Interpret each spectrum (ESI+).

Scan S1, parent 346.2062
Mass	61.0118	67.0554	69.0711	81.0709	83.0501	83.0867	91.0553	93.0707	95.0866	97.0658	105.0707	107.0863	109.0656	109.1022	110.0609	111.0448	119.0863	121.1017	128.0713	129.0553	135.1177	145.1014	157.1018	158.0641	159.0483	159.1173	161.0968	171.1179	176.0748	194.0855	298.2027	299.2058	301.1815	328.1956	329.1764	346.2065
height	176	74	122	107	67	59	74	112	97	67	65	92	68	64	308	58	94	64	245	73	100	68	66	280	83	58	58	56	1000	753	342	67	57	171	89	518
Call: Tentative composition C17H32NO4S+. Confidence 0.87. Retention 8.8 min.
Peak formulas, by exact mass: 61.0118: C2H5S+; 67.0554: C5H7+; 69.0711: C5H9+; 81.0709: C6H9+; 83.0501: C5H7O+; 83.0867: C6H11+; 91.0553: C7H7+; 93.0707: C7H9+; 95.0866: C7H11+; 97.0658: C6H9O+; 105.0707: C8H9+; 107.0863: C8H11+; 109.0656: C7H9O+; 109.1022: C8H13+; 110.0609: C6H8NO+; 111.0448: C6H7O2+; 119.0863: C9H11+; 128.0713: C6H10NO2+; 129.0553: C6H9O3+; 135.1177: C10H15+; 145.1014: C11H13+; 157.1018: C12H13+ (loss of C5H19NO4S); 158.0641: C7H12NOS+ (loss of C10H20O3); 159.0483: C7H11O2S+ (loss of C10H21NO2); 159.1173: C12H15+ (loss of C5H17NO4S); 161.0968: C11H13O+ (loss of C6H19NO3S); 171.1179: C13H15+ (loss of C4H17NO4S); 176.0748: C7H14NO2S+ (loss of C10H18O2); 194.0855: C7H16NO3S+ (loss of C10H16O); 298.2027: C16H28NO4+ (loss of CH4S); 328.1956: C17H30NO3S+ (loss of H2O); 346.2065: C17H32NO4S+ precursor

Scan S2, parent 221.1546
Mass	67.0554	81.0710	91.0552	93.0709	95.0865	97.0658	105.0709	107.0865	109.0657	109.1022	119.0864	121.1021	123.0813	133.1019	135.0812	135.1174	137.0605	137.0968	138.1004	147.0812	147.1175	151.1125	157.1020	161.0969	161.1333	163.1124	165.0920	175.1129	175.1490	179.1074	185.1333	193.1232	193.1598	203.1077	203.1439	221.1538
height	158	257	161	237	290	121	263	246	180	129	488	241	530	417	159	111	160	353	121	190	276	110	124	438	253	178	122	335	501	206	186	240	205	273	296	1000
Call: Composition C14H21O2+; not identified further. Confidence 1.00. Retention 8.7 min.
Peak formulas, by exact mass: 67.0554: C5H7+ (loss of C9H14O2); 81.0710: C6H9+ (loss of C8H12O2); 91.0552: C7H7+ (loss of C7H14O2); 93.0709: C7H9+ (loss of C7H12O2); 95.0865: C7H11+ (loss of C7H10O2); 97.0658: C6H9O+ (loss of C8H12O); 105.0709: C8H9+ (loss of C6H12O2); 107.0865: C8H11+ (loss of C6H10O2); 109.0657: C7H9O+ (loss of C7H12O); 109.1022: C8H13+ (loss of C6H8O2); 119.0864: C9H11+ (loss of C5H10O2); 135.1174: C10H15+ (loss of C4H6O2); 137.0605: C8H9O2+ (loss of C6H12); 137.0968: C9H13O+ (loss of C5H8O); 147.0812: C10H11O+ (loss of C4H10O); 147.1175: C11H15+ (loss of C3H6O2); 151.1125: C10H15O+ (loss of C4H6O); 157.1020: C12H13+ (loss of C2H8O2); 161.0969: C11H13O+ (loss of C3H8O); 161.1333: C12H17+ (loss of C2H4O2); 163.1124: C11H15O+ (loss of C3H6O); 165.0920: C10H13O2+ (loss of C4H8); 175.1129: C12H15O+ (loss of C2H6O); 175.1490: C13H19+ (loss of CH2O2); 179.1074: C11H15O2+ (loss of C3H6); 185.1333: C14H17+ (loss of 2 H2O); 193.1232: C12H17O2+ (loss of C2H4); 193.1598: C13H21O+ (loss of CO); 203.1439: C14H19O+ (loss of H2O); 221.1538: C14H21O2+ precursor

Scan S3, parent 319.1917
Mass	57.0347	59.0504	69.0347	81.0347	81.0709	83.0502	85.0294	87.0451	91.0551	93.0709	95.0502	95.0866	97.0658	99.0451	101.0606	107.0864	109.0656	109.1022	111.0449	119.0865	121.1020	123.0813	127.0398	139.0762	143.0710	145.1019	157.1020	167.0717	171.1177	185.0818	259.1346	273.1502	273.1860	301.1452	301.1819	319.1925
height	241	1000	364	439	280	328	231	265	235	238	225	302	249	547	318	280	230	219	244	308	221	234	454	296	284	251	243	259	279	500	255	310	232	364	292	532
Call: Composition C19H27O4+; not identified further. Confidence 0.99. Retention 8.7 min.
Peak formulas, by exact mass: 57.0347: C3H5O+; 59.0504: C3H7O+; 69.0347: C4H5O+; 81.0347: C5H5O+; 81.0709: C6H9+; 83.0502: C5H7O+; 85.0294: C4H5O2+; 87.0451: C4H7O2+; 91.0551: C7H7+; 93.0709: C7H9+; 95.0502: C6H7O+; 95.0866: C7H11+; 97.0658: C6H9O+; 99.0451: C5H7O2+; 101.0606: C5H9O2+; 107.0864: C8H11+; 109.0656: C7H9O+; 109.1022: C8H13+; 111.0449: C6H7O2+; 119.0865: C9H11+; 127.0398: C6H7O3+ (loss of C13H20O); 139.0762: C8H11O2+ (loss of C11H16O2); 143.0710: C7H11O3+ (loss of C12H16O); 145.1019: C11H13+ (loss of C8H14O4); 157.1020: C12H13+ (loss of C7H14O4); 167.0717: C9H11O3+ (loss of C10H16O); 171.1177: C13H15+ (loss of C6H12O4); 185.0818: C9H13O4+ (loss of C10H14); 259.1346: C16H19O3+ (loss of C3H8O); 273.1502: C17H21O3+ (loss of C2H6O); 273.1860: C18H25O2+ (loss of CH2O2); 301.1819: C19H25O3+ (loss of H2O); 319.1925: C19H27O4+ precursor

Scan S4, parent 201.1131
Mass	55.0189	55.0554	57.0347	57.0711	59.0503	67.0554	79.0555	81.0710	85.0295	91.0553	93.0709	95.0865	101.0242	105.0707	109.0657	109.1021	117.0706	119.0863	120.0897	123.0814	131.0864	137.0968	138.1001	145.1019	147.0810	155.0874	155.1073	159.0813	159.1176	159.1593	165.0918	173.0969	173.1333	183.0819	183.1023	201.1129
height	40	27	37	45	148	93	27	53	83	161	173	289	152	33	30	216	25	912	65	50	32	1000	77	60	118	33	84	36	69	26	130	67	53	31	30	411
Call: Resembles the [M+H]+ spectrum of Azelaic acid (O=C(O)CCCCCCCC(=O)O, m/z 189.1121); the precursor differs by +C. (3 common, 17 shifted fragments) Formula C10H16O4, [M+H]+. The link is tentative. Retention 8.6 min.
Peak formulas, by exact mass: 55.0189: C3H3O+ (loss of C7H14O3); 55.0554: C4H7+ (loss of C6H10O4); 59.0503: C3H7O+ (loss of C7H10O3); 67.0554: C5H7+ (loss of C5H10O4); 79.0555: C6H7+ (loss of C4H10O4); 81.0710: C6H9+ (loss of C4H8O4); 85.0295: C4H5O2+ (loss of C6H12O2); 91.0553: C7H7+ (loss of C3H10O4); 93.0709: C7H9+ (loss of C3H8O4); 95.0865: C7H11+ (loss of C3H6O4); 105.0707: C8H9+ (loss of C2H8O4); 109.1021: C8H13+ (loss of C2H4O4); 117.0706: C9H9+ (loss of CH8O4); 119.0863: C9H11+ (loss of CH6O4); 137.0968: C9H13O+ (loss of CH2O2 + H2O); 147.0810: C10H11O+ (loss of 3 H2O); 155.1073: C9H15O2+ (loss of CH2O2); 165.0918: C10H13O2+ (loss of 2 H2O); 183.1023: C10H15O3+ (loss of H2O); 201.1129: C10H17O4+ precursor

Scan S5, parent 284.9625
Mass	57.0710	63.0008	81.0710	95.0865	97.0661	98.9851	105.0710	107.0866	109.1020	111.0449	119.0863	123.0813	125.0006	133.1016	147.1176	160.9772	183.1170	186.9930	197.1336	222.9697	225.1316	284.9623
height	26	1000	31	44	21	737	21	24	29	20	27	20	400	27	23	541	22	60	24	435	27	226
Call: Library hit: Tris(2-chloroethyl) phosphate; C6H12Cl3O4P; [M+H]+; O=P(OCCCl)(OCCCl)OCCCl. Compound class: Organic acids and derivatives / Organic phosphoric acids and derivatives. Retention 8.6 min.

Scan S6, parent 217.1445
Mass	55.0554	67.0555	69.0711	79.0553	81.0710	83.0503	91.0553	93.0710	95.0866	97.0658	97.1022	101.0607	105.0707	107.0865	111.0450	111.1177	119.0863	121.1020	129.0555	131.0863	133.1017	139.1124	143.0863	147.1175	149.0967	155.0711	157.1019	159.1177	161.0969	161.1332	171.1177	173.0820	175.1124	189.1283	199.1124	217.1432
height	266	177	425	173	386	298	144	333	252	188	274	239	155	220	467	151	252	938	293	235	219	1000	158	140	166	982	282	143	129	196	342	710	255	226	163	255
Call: Likely formula C11H20O4 ([M+H]+, ion C11H21O4+). Confidence 0.91. Retention 8.8 min.
Peak formulas, by exact mass: 55.0554: C4H7+ (loss of C7H14O4); 67.0555: C5H7+ (loss of C6H14O4); 69.0711: C5H9+ (loss of C6H12O4); 79.0553: C6H7+ (loss of C5H14O4); 81.0710: C6H9+ (loss of C5H12O4); 83.0503: C5H7O+ (loss of C6H14O3); 91.0553: C7H7+ (loss of C4H14O4); 93.0710: C7H9+ (loss of C4H12O4); 95.0866: C7H11+ (loss of C4H10O4); 97.0658: C6H9O+ (loss of C5H12O3); 97.1022: C7H13+ (loss of C4H8O4); 101.0607: C5H9O2+ (loss of C6H12O2); 105.0707: C8H9+ (loss of C3H12O4); 107.0865: C8H11+ (loss of C3H10O4); 111.0450: C6H7O2+ (loss of C5H14O2); 111.1177: C8H15+ (loss of C3H6O4); 119.0863: C9H11+ (loss of C2H10O4); 129.0555: C6H9O3+ (loss of C5H12O); 131.0863: C10H11+ (loss of CH10O4); 139.1124: C9H15O+ (loss of C2H6O3); 149.0967: C10H13O+ (loss of CH8O3); 155.0711: C8H11O3+ (loss of C3H10O); 173.0820: C8H13O4+ (loss of C3H8); 217.1432: C11H21O4+ precursor
Possible structures for C11H20O4 [M+H]+ (probability): Undecanedioic acid, O=C(O)CCCCCCCCCC(=O)O 0.07; 10-Methoxy-10-oxodecanoic acid, COC(=O)CCCCCCCCC(=O)O 0.06; none of these 0.87

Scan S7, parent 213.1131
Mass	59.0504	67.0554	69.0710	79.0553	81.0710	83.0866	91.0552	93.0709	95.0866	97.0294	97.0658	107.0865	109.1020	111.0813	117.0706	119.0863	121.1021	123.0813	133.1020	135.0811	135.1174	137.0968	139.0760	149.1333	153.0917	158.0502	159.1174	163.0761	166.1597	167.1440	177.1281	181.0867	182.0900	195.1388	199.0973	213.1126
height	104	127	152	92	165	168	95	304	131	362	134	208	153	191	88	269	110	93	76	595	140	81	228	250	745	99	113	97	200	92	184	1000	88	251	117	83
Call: Composition C11H17O4+; not identified further. Confidence 1.00. Retention 8.8 min.
Peak formulas, by exact mass: 59.0504: C3H7O+ (loss of C8H10O3); 67.0554: C5H7+ (loss of C6H10O4); 69.0710: C5H9+ (loss of C6H8O4); 79.0553: C6H7+ (loss of C5H10O4); 81.0710: C6H9+ (loss of C5H8O4); 83.0866: C6H11+ (loss of C5H6O4); 91.0552: C7H7+ (loss of C4H10O4); 93.0709: C7H9+ (loss of C4H8O4); 95.0866: C7H11+ (loss of C4H6O4); 97.0294: C5H5O2+ (loss of C6H12O2); 97.0658: C6H9O+ (loss of C5H8O3); 107.0865: C8H11+ (loss of C3H6O4); 109.1020: C8H13+ (loss of C3H4O4); 111.0813: C7H11O+ (loss of C4H6O3); 117.0706: C9H9+ (loss of C2H8O4); 119.0863: C9H11+ (loss of C2H6O4); 135.1174: C10H15+ (loss of CH2O4); 137.0968: C9H13O+ (loss of C2H4O3); 139.0760: C8H11O2+ (loss of C3H6O2); 153.0917: C9H13O2+ (loss of C2H4O2); 163.0761: C10H11O2+ (loss of CH6O2); 181.0867: C10H13O3+ (loss of CH4O); 199.0973: C10H15O4+ (loss of CH2); 213.1126: C11H17O4+ precursor

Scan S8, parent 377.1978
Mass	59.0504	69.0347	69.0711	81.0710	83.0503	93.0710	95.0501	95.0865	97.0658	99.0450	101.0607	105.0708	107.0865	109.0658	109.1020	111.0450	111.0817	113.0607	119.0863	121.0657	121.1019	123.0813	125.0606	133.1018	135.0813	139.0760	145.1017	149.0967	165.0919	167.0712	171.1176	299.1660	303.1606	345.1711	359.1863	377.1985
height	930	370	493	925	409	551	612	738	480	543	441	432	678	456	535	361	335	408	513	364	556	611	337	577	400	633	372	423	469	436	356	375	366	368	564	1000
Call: Likely formula C21H28O6 ([M+H]+, ion C21H29O6+). Confidence 0.94. Retention 8.8 min.
Peak formulas, by exact mass: 59.0504: C3H7O+; 69.0347: C4H5O+; 69.0711: C5H9+; 81.0710: C6H9+; 83.0503: C5H7O+; 93.0710: C7H9+; 95.0501: C6H7O+; 95.0865: C7H11+; 97.0658: C6H9O+; 99.0450: C5H7O2+; 101.0607: C5H9O2+; 105.0708: C8H9+; 107.0865: C8H11+; 109.0658: C7H9O+; 109.1020: C8H13+; 111.0450: C6H7O2+; 111.0817: C7H11O+; 113.0607: C6H9O2+; 119.0863: C9H11+; 121.0657: C8H9O+; 125.0606: C7H9O2+; 139.0760: C8H11O2+; 145.1017: C11H13+; 149.0967: C10H13O+; 165.0919: C10H13O2+; 167.0712: C9H11O3+; 171.1176: C13H15+; 299.1660: C19H23O3+ (loss of C2H6O3); 303.1606: C18H23O4+ (loss of C3H6O2); 345.1711: C20H25O5+ (loss of CH4O); 359.1863: C21H27O5+ (loss of H2O); 377.1985: C21H29O6+ precursor

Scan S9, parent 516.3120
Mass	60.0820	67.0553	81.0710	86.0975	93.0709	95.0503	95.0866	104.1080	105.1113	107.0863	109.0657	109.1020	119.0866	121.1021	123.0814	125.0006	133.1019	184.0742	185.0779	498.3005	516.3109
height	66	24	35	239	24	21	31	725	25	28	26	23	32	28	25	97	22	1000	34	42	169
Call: [M+H]+ of LPC 18:4, C26H46NO7P (rule-based lipid annotation). Double-bond position and branching are not determined. Retention 8.8 min.
Peak formulas, by exact mass: 60.0820: C3H10N+; 86.0975: C5H12N+; 104.1080: C5H14NO+; 125.0006: C2H6O4P+; 184.0742: C5H15NO4P+; 498.3005: C26H45NO6P+ (loss of H2O); 516.3109: C26H47NO7P+ precursor

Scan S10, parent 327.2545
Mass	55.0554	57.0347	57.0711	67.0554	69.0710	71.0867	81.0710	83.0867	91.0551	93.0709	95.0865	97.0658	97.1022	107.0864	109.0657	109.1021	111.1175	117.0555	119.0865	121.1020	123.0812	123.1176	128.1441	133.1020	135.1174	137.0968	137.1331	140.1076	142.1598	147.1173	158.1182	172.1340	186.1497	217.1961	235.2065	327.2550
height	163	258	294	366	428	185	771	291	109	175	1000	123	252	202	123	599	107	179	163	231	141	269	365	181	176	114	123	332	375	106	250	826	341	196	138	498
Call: Composition C19H35O4+; not identified further. Confidence 1.00. Retention 8.8 min.
Peak formulas, by exact mass: 55.0554: C4H7+; 57.0347: C3H5O+; 57.0711: C4H9+; 67.0554: C5H7+; 69.0710: C5H9+; 71.0867: C5H11+; 81.0710: C6H9+; 83.0867: C6H11+; 91.0551: C7H7+; 93.0709: C7H9+; 95.0865: C7H11+; 97.0658: C6H9O+; 97.1022: C7H13+; 107.0864: C8H11+; 109.0657: C7H9O+; 109.1021: C8H13+; 111.1175: C8H15+; 117.0555: C5H9O3+; 119.0865: C9H11+; 123.1176: C9H15+; 135.1174: C10H15+ (loss of C9H20O4); 137.0968: C9H13O+ (loss of C10H22O3); 137.1331: C10H17+ (loss of C9H18O4); 147.1173: C11H15+ (loss of C8H20O4); 217.1961: C16H25+ (loss of C3H10O4); 235.2065: C16H27O+ (loss of C3H8O3); 327.2550: C19H35O4+ precursor

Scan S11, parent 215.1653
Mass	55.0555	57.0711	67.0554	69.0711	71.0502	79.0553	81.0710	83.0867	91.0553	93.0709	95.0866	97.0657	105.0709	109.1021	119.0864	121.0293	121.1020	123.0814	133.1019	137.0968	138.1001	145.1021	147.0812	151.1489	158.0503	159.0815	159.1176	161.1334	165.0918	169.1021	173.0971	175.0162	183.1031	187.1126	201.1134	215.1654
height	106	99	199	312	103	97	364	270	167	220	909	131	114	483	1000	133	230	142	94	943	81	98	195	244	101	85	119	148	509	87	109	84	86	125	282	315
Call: Likely formula C12H22O3 ([M+H]+, ion C12H23O3+). Confidence 0.99. Retention 8.9 min.
Peak formulas, by exact mass: 55.0555: C4H7+ (loss of C8H16O3); 57.0711: C4H9+ (loss of C8H14O3); 67.0554: C5H7+ (loss of C7H16O3); 69.0711: C5H9+ (loss of C7H14O3); 71.0502: C4H7O+ (loss of C8H16O2); 79.0553: C6H7+ (loss of C6H16O3); 81.0710: C6H9+ (loss of C6H14O3); 83.0867: C6H11+ (loss of C6H12O3); 91.0553: C7H7+ (loss of C5H16O3); 93.0709: C7H9+ (loss of C5H14O3); 95.0866: C7H11+ (loss of C5H12O3); 97.0657: C6H9O+ (loss of C6H14O2); 105.0709: C8H9+ (loss of C4H14O3); 109.1021: C8H13+ (loss of C4H10O3); 119.0864: C9H11+ (loss of C3H12O3); 137.0968: C9H13O+ (loss of C3H10O2); 145.1021: C11H13+ (loss of CH10O3); 151.1489: C11H19+ (loss of CH2O2 + H2O); 161.1334: C12H17+ (loss of 3 H2O); 215.1654: C12H23O3+ precursor

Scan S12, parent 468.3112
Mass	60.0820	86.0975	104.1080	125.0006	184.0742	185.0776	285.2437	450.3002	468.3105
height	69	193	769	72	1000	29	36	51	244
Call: Level 3: LPC 14:0 | C22H46NO7P | [M+H]+. Retention 8.8 min.
Peak formulas, by exact mass: 60.0820: C3H10N+; 86.0975: C5H12N+; 104.1080: C5H14NO+; 125.0006: C2H6O4P+; 184.0742: C5H15NO4P+; 450.3002: C22H45NO6P+ (loss of H2O); 468.3105: C22H47NO7P+ precursor

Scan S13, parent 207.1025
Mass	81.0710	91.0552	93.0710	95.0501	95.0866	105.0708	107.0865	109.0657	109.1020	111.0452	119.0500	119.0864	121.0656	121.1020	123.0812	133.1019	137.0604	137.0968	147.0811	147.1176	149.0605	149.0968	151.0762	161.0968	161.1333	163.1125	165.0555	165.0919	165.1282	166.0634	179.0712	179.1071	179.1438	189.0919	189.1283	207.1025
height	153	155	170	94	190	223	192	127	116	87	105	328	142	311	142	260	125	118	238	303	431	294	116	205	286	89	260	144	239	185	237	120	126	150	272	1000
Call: Composition C12H15O3+; not identified further. Confidence 1.00. Retention 8.7 min.
Peak formulas, by exact mass: 81.0710: C6H9+ (loss of C6H6O3); 91.0552: C7H7+ (loss of C5H8O3); 93.0710: C7H9+ (loss of C5H6O3); 95.0501: C6H7O+ (loss of C6H8O2); 95.0866: C7H11+ (loss of C5H4O3); 105.0708: C8H9+ (loss of C4H6O3); 107.0865: C8H11+ (loss of C4H4O3); 109.0657: C7H9O+ (loss of C5H6O2); 109.1020: C8H13+ (loss of C4H2O3); 111.0452: C6H7O2+ (loss of C6H8O); 119.0500: C8H7O+ (loss of C4H8O2); 119.0864: C9H11+ (loss of C3H4O3); 121.0656: C8H9O+ (loss of C4H6O2); 137.0604: C8H9O2+ (loss of C4H6O); 137.0968: C9H13O+ (loss of C3H2O2); 147.0811: C10H11O+ (loss of C2H4O2); 149.0605: C9H9O2+ (loss of C3H6O); 149.0968: C10H13O+ (loss of C2H2O2); 151.0762: C9H11O2+ (loss of C3H4O); 161.0968: C11H13O+ (loss of CH2O2); 163.1125: C11H15O+ (loss of CO2); 165.0555: C9H9O3+ (loss of C3H6); 165.0919: C10H13O2+ (loss of C2H2O); 166.0634: C9H10O3+•; 179.0712: C10H11O3+ (loss of C2H4); 179.1071: C11H15O2+ (loss of CO); 189.0919: C12H13O2+ (loss of H2O); 207.1025: C12H15O3+ precursor

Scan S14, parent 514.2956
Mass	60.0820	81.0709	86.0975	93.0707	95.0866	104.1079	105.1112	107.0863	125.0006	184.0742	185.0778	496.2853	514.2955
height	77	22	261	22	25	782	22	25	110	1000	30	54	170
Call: Lipid: LPC 18:5 (C26H44NO7P, [M+H]+). The chain is known only by its carbons and double bonds. Retention 8.6 min.
Peak formulas, by exact mass: 60.0820: C3H10N+; 86.0975: C5H12N+; 104.1079: C5H14NO+; 125.0006: C2H6O4P+; 184.0742: C5H15NO4P+; 496.2853: C26H43NO6P+ (loss of H2O); 514.2955: C26H45NO7P+ precursor

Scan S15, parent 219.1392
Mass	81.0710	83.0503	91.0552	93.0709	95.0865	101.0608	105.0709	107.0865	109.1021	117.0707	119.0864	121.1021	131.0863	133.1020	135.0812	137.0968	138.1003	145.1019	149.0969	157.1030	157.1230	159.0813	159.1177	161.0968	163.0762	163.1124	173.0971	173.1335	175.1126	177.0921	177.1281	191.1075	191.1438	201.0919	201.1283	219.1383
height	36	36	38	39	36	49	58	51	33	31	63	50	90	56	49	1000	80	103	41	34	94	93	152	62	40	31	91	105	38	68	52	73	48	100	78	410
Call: Composition C14H19O2+; not identified further. Confidence 1.00. Retention 8.7 min.
Peak formulas, by exact mass: 101.0608: C5H9O2+ (loss of C9H10); 105.0709: C8H9+ (loss of C6H10O2); 107.0865: C8H11+ (loss of C6H8O2); 119.0864: C9H11+ (loss of C5H8O2); 131.0863: C10H11+ (loss of C4H8O2); 137.0968: C9H13O+ (loss of C5H6O); 145.1019: C11H13+ (loss of C3H6O2); 149.0969: C10H13O+ (loss of C4H6O); 159.0813: C11H11O+ (loss of C3H8O); 159.1177: C12H15+ (loss of C2H4O2); 161.0968: C11H13O+ (loss of C3H6O); 163.0762: C10H11O2+ (loss of C4H8); 173.0971: C12H13O+ (loss of C2H6O); 173.1335: C13H17+ (loss of CH2O2); 177.0921: C11H13O2+ (loss of C3H6); 177.1281: C12H17O+ (loss of C2H2O); 191.1075: C12H15O2+ (loss of C2H4); 191.1438: C13H19O+ (loss of CO); 201.1283: C14H17O+ (loss of H2O); 219.1383: C14H19O2+ precursor

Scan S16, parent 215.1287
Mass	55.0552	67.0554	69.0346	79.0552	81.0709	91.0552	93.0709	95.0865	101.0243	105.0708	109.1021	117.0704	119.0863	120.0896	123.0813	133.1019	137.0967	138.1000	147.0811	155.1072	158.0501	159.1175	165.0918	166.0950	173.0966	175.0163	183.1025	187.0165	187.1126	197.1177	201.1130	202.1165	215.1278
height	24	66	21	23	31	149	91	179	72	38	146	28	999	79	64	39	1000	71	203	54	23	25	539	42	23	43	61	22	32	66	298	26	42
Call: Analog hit: 10-Methoxy-10-oxodecanoic acid | COC(=O)CCCCCCCCC(=O)O | [M+H]+ | delta -2.0157 | -H2. (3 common, 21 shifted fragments) So [M+H]+ of C11H18O4. Probably two fewer hydrogens (one more ring or double bond); the site is not known. Treat the relationship as a lead only. Retention 8.7 min.
Peak formulas, by exact mass: 55.0552: C4H7+ (loss of C7H12O4); 67.0554: C5H7+ (loss of C6H12O4); 69.0346: C4H5O+ (loss of C7H14O3); 79.0552: C6H7+ (loss of C5H12O4); 81.0709: C6H9+ (loss of C5H10O4); 91.0552: C7H7+ (loss of C4H12O4); 93.0709: C7H9+ (loss of C4H10O4); 95.0865: C7H11+ (loss of C4H8O4); 105.0708: C8H9+ (loss of C3H10O4); 109.1021: C8H13+ (loss of C3H6O4); 117.0704: C9H9+ (loss of C2H10O4); 119.0863: C9H11+ (loss of C2H8O4); 137.0967: C9H13O+ (loss of C2H6O3); 147.0811: C10H11O+ (loss of CH8O3); 165.0918: C10H13O2+ (loss of CH6O2); 183.1025: C10H15O3+ (loss of CH4O); 201.1130: C10H17O4+ (loss of CH2); 215.1278: C11H19O4+ precursor

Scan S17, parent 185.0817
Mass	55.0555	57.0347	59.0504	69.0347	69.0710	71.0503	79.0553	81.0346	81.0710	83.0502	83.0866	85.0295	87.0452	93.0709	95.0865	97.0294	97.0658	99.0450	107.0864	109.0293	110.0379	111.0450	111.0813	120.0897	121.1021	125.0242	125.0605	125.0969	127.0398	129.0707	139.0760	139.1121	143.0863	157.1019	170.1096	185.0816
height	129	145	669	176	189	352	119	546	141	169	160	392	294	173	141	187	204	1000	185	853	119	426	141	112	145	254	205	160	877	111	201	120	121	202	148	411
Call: Composition C9H13O4+; not identified further. Confidence 1.00. Retention 8.7 min.
Peak formulas, by exact mass: 55.0555: C4H7+ (loss of C5H6O4); 57.0347: C3H5O+ (loss of C6H8O3); 59.0504: C3H7O+ (loss of C6H6O3); 69.0347: C4H5O+ (loss of C5H8O3); 69.0710: C5H9+ (loss of C4H4O4); 71.0503: C4H7O+ (loss of C5H6O3); 79.0553: C6H7+ (loss of C3H6O4); 81.0346: C5H5O+ (loss of C4H8O3); 81.0710: C6H9+ (loss of C3H4O4); 83.0502: C5H7O+ (loss of C4H6O3); 83.0866: C6H11+ (loss of C3H2O4); 85.0295: C4H5O2+ (loss of C5H8O2); 87.0452: C4H7O2+ (loss of C5H6O2); 93.0709: C7H9+ (loss of C2H4O4); 95.0865: C7H11+ (loss of C2H2O4); 97.0294: C5H5O2+ (loss of C4H8O2); 97.0658: C6H9O+ (loss of C3H4O3); 99.0450: C5H7O2+ (loss of C4H6O2); 107.0864: C8H11+ (loss of CH2O4); 109.0293: C6H5O2+ (loss of C3H8O2); 110.0379: C6H6O2+•; 111.0450: C6H7O2+ (loss of C3H6O2); 111.0813: C7H11O+ (loss of C2H2O3); 125.0242: C6H5O3+ (loss of C3H8O); 125.0605: C7H9O2+ (loss of C2H4O2); 127.0398: C6H7O3+ (loss of C3H6O); 139.0760: C8H11O2+ (loss of CH2O2); 185.0816: C9H13O4+ precursor

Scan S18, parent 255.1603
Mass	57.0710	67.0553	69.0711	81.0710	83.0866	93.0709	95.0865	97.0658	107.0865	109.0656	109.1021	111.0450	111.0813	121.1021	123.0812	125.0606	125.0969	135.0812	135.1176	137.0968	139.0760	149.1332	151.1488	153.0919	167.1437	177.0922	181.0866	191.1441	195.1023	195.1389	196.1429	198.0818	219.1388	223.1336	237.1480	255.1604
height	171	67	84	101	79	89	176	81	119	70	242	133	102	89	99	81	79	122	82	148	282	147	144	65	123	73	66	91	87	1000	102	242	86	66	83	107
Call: Composition C14H23O4+; not identified further. Confidence 0.99. Retention 8.7 min.
Peak formulas, by exact mass: 57.0710: C4H9+ (loss of C10H14O4); 67.0553: C5H7+ (loss of C9H16O4); 69.0711: C5H9+ (loss of C9H14O4); 81.0710: C6H9+ (loss of C8H14O4); 83.0866: C6H11+ (loss of C8H12O4); 93.0709: C7H9+ (loss of C7H14O4); 95.0865: C7H11+ (loss of C7H12O4); 97.0658: C6H9O+ (loss of C8H14O3); 107.0865: C8H11+ (loss of C6H12O4); 109.0656: C7H9O+ (loss of C7H14O3); 109.1021: C8H13+ (loss of C6H10O4); 111.0450: C6H7O2+ (loss of C8H16O2); 111.0813: C7H11O+ (loss of C7H12O3); 125.0606: C7H9O2+ (loss of C7H14O2); 125.0969: C8H13O+ (loss of C6H10O3); 135.1176: C10H15+ (loss of C4H8O4); 137.0968: C9H13O+ (loss of C5H10O3); 139.0760: C8H11O2+ (loss of C6H12O2); 149.1332: C11H17+ (loss of C3H6O4); 151.1488: C11H19+ (loss of C3H4O4); 153.0919: C9H13O2+ (loss of C5H10O2); 167.1437: C11H19O+ (loss of C3H4O3); 177.0922: C11H13O2+ (loss of C3H10O2); 181.0866: C10H13O3+ (loss of C4H10O); 191.1441: C13H19O+ (loss of CH2O2 + H2O); 195.1023: C11H15O3+ (loss of C3H8O); 195.1389: C12H19O2+ (loss of C2H4O2); 219.1388: C14H19O2+ (loss of 2 H2O); 223.1336: C13H19O3+ (loss of CH4O); 255.1604: C14H23O4+ precursor

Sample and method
Listed for the study as a whole: Synechococcus, environmental samples
MS platform: Q Exactive
Method: Pos mode, MS2
Title: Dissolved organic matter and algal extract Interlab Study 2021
Keywords: Marine water, Phytoplankton
